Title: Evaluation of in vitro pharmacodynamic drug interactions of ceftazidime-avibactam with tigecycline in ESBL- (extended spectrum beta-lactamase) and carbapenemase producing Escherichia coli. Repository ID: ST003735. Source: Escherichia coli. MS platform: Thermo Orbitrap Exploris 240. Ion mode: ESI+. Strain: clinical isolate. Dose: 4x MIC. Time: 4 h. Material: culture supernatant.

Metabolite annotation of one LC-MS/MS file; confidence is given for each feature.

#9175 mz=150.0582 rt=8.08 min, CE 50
strong (>30%): 56.0494 [C3H6N+] 61.0106 [C2H5S+] 104.0530 [C4H10NS+]
medium (5-30%): 74.0235 [C2H4NO2+] 87.0264 [C4H7S+] 102.0551 [C4H8NO2+] 133.0319 [C5H9O2S+]
What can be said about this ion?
Neutral formula C5H11NO2S ([M+H]+); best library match Methionine, SMILES CSCCC(N)C(=O)O. (Organic acids and derivatives / Carboxylic acids and derivatives)

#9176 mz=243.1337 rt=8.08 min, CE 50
strong (>30%): 83.0603 [C4H7N2+] 151.1229 [C9H15N2+] 197.1285 [C10H17N2O2+] 243.1337 [C11H19N2O4+ (precursor)]
medium (5-30%): 69.0699 [C5H9+] 84.0443 [C4H6NO+] 86.0964 [C5H12N+] 95.0603 [C5H7N2+] 98.0599 [C5H8NO+] 98.0963 [C6H12N+]
What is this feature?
The ion is C11H19N2O4+. Likely class: Carboxylic acids and derivatives. Possibly formed in the source. (p = 1.00)

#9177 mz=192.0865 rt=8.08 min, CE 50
strong (>30%): 56.0496 [C3H6N+] 57.0335 [C3H5O+] 88.0395 [C3H6NO2+] 104.0707 [C4H10NO2+] 146.0818 [C6H12NO3+]
medium (5-30%): 52.9763 125.0814 146.0949 173.7993 192.0879 [C7H14NO5+ (precursor)]
Best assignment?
C7H14NO5+; most likely C7H13NO5 as [M+H]+. No structure assigned. Likely class: Carboxylic acids and derivatives. (p = 0.96).
Possible structures for C7H13NO5 [M+H]+ (probability): CC1(C(=O)O)NC(CO)(CO)CO1 34% | none of these 66%

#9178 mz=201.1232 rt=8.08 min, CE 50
strong (>30%): 56.0494 [C3H6N+] 58.0650 [C3H8N+] 72.0807 [C4H10N+] 74.0600 [C3H8NO+] 84.0443 [C4H6NO+]
medium (5-30%): 55.0542 [C4H7+] 86.0962 [C5H12N+] 128.1068 [C7H14NO+] 155.1174 [C8H15N2O+] 173.1296
What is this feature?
The ion is C9H17N2O3+. (p = 1.00)

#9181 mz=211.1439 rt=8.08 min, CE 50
strong (>30%): 70.0651 [C4H8N+] 98.0599 [C5H8NO+]
medium (5-30%): 111.0553 [C5H7N2O+] 126.0550 [C6H8NO2+]
weak (<5%): 62.0701 86.0962 [C5H12N+] 183.1129 [C9H15N2O2+] 185.8633
What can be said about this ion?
The ion is C11H19N2O2+. Likely class: Carboxylic acids and derivatives. (p = 1.00)

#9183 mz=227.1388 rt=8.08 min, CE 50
strong (>30%): 58.0651 [C3H8N+] 70.0650 [C4H8N+] 86.0964 [C5H12N+]
medium (5-30%): 72.0808 [C4H10N+] 82.0650 [C5H8N+] 113.0714 [C5H9N2O+] 153.1391 [C9H17N2+] 181.1339 [C10H17N2O+] 199.0860 227.1385 [C11H19N2O3+ (precursor)]
Best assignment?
C11H19N2O3+; most likely C11H18N2O3 as [M+H]+. No structure assigned. Likely class: Carboxylic acids and derivatives. (p = 0.96).
Possible structures for C11H18N2O3 [M+H]+ (probability): cyclo(L-Leu-L-4-Hyp), CC(C)CC1NC(=O)C2CC(O)CN2C1=O 12% | CC(C)CC1NC(=O)C2C(O)CCN2C1=O 10% | CCC(C)C1NC(=O)C2C(O)CCN2C1=O 7% | CCC(C)C1NC(=O)C2CCC(O)N2C1=O 4% | Staphyloamide A, CCC(C)C1NC(=O)C2(O)CCCN2C1=O 4% | none of these 63%

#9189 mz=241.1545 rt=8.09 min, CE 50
strong (>30%): 70.0650 [C4H8N+] 72.0807 [C4H10N+] 86.0963 [C5H12N+]
medium (5-30%): 55.0541 [C4H7+] 84.0447 [C4H6NO+] 84.0808 [C5H10N+] 86.0906 108.8540 241.1549 [C12H21N2O3+ (precursor)]
What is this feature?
The ion is C12H21N2O3+. Likely class: Carboxylic acids and derivatives. (p = 0.94)

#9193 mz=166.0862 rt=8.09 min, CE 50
strong (>30%): 120.0807 [C8H10N+]
medium (5-30%): 103.0542 [C8H7+]
weak (<5%): 74.0235
Which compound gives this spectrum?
Level 2: Phenylalanine | C9H11NO2 | [M+H]+ | C(=O)(O)C(N)Cc1ccccc1. Class: Carboxylic acids and derivatives.

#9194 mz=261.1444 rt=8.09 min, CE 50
strong (>30%): 86.0964 [C5H12N+]
medium (5-30%): 58.0651 84.0444 [C4H6NO+] 102.0553 [C4H8NO2+] 130.0502 [C5H8NO3+] 148.0603 [C5H10NO4+]
Best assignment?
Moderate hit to Leu-Glu, C(=O)(O)C(CCC(=O)O)NC(=O)C(N)CC(C)C; C11H20N2O5 as [M+H]+. The formula is firmer than the structure. The isomer Isoleucylglutamate (CCC(C)C(N)C(=O)NC(CCC(=O)O)C(=O)O) fits about as well. Class: Organic acids and derivatives / Carboxylic acids and derivatives.

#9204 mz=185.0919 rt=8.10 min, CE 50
strong (>30%): 70.0651 [C4H8N+] 86.0968 [C5H12N+] 157.0972 [C7H13N2O2+] 185.0926 [C8H13N2O3+ (precursor)]
medium (5-30%): 44.0495 [C2H6N+] 72.0810 [C4H10N+] 152.0494
Which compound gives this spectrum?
The ion is C8H13N2O3+. (p = 0.99)

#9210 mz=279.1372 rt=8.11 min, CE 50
strong (>30%): 70.0650 [C4H8N+] 74.0235 [C2H4NO2+] 86.0963 [C5H12N+] 166.0532 [C5H12NO3S+]
medium (5-30%): 56.0494 [C3H6N+] 69.0698 [C5H9+] 75.0261 84.0443 [C4H6NO+] 120.0806 [C8H10N+] 130.0497 [C5H8NO3+]
Best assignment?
C11H23N2O4S+; most likely C11H22N2O4S as [M+H]+. No structure assigned. Likely class: Carboxylic acids and derivatives. (p = 1.00).
Possible structures for C11H22N2O4S [M+H]+ (probability): Ile-Met(O), CCC(C)C(N)C(=O)NC(CC[S+](C)[O-])C(=O)O 32% | CC(C)CC(N)C(=O)NC(CCS(C)=O)C(=O)O 9% | none of these 59%

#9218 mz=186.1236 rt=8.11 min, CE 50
strong (>30%): 70.0650 [C4H8N+] 85.0395 [C3H5N2O+] 169.0971 [C8H13N2O2+]
medium (5-30%): 84.0808 [C5H10N+] 113.0345 [C4H5N2O2+] 141.1025 [C7H13N2O+] 186.1239 [C8H16N3O2+ (precursor)]
What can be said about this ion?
The ion is C8H16N3O2+. (p = 1.00).
Possible structures for C8H15N3O2 [M+H]+ (probability): NCCCCC1NC(=O)CNC1=O 23% | none of these 77%

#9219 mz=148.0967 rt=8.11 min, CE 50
strong (>30%): 84.0443 [C4H6NO+]
medium (5-30%): 56.0494 [C3H6N+] 67.0541 [C5H7+] 84.0807 [C5H10N+] 85.0648 [C5H9O+] 102.0548 [C4H8NO2+] 102.0917 [C5H12NO+] 130.0503 143.0955
What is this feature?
The ion is C6H14NO3+. Likely class: Carboxylic acids and derivatives. (p = 1.00)

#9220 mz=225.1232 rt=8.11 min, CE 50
strong (>30%): 70.0652 [C4H8N+] 83.0604 [C4H7N2+] 84.0443 [C4H6NO+] 86.0965 [C5H12N+] 98.0599 [C5H8NO+] 111.0556 [C5H7N2O+] 197.1287 [C10H17N2O2+] 225.1247 [C11H17N2O3+ (precursor)]
medium (5-30%): 56.0495 [C3H6N+]
Identity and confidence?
The ion is C11H17N2O3+. Likely class: Carboxylic acids and derivatives. (p = 1.00)

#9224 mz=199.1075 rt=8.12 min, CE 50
strong (>30%): 70.0651 [C4H8N+] 72.0808 [C4H10N+] 86.0965 [C5H12N+] 171.1131 [C8H15N2O2+]
medium (5-30%): 69.0700 [C5H9+] 79.0385 [C2H7O3+] 90.0140 151.8400 181.9917 199.1080 [C9H15N2O3+ (precursor)]
Best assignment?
The ion is C9H15N2O3+. Likely class: Carboxylic acids and derivatives. (p = 1.00)

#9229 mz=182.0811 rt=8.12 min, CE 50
strong (>30%): 56.0494 91.0541 [C7H7+] 119.0492 [C8H7O+] 123.0439 [C7H7O2+] 136.0755 [C8H10NO+]
medium (5-30%): 95.0492 [C6H7O+] 107.0482 [C7H7O+] 109.0760 147.0441 [C9H7O2+] 165.0551 [C9H9O3+]
Identity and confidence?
C9H11NO3, seen as [M+H]+. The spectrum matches Tyrosine, NC(Cc1ccc(O)cc1)C(=O)O (MSI level 2). Class: Organic acids and derivatives > Carboxylic acids and derivatives.

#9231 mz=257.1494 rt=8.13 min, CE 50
strong (>30%): 70.0650 [C4H8N+] 98.0600 [C5H8NO+] 98.0963 [C6H12N+]
medium (5-30%): 84.0806 [C5H10N+] 112.1122 [C7H14N+] 126.0553 [C6H8NO2+]
weak (<5%): 189.1031 [C11H13N2O+] 246.9784
Best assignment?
The ion is C12H21N2O4+. Likely class: Carboxylic acids and derivatives. (p = 0.90).
Possible structures for C12H20N2O4 [M+H]+ (probability): CCC(C)C(NC(=O)C1CCCN1C=O)C(=O)O (in silico) 6% | CC(C)CC(NC(=O)C1CCCN1C=O)C(=O)O (in silico) 4% | none of these 90%

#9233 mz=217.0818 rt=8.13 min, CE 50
strong (>30%): 60.0444 [C2H6NO+] 70.0650 [C4H8N+] 72.0807 [C4H10N+] 84.0442 [C4H6NO+] 106.0497 [C3H8NO3+]
medium (5-30%): 55.0543 [C4H7+] 84.0806 [C5H10N+] 126.0550 [C6H8NO2+]
Annotation?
Tentative composition C8H13N2O5+. (p = 0.81).
Possible structures (probability): O=C1CCC(C(=O)NC(CO)C(=O)O)N1 as [M+H]+ 8% | H-glu-ser-oh, NC(CCC(=O)O)C(=O)NC(CO)C(=O)O as [M+H-H2O]+ 4% | none of these 88%

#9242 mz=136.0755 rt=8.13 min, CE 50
strong (>30%): 91.0541 [C7H7+] 136.0756 [C8H10NO+ (precursor)]
medium (5-30%): 107.0494 [C7H7O+] 119.0490 [C8H7O+]
weak (<5%): 118.0649 [C8H8N+]
What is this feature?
The ion is C8H10NO+. Possibly formed in the source. (p = 1.00)

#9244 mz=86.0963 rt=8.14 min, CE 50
strong (>30%): 44.0494 [C2H6N+] 69.0698 [C5H9+] 86.0963 [C5H12N+ (precursor)]
medium (5-30%): 41.0385 [C3H5+] 43.0541 [C3H7+] 57.0573
weak (<5%): 42.0338 [C2H4N+]
Best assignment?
The ion is C5H12N+. (p = 1.00)
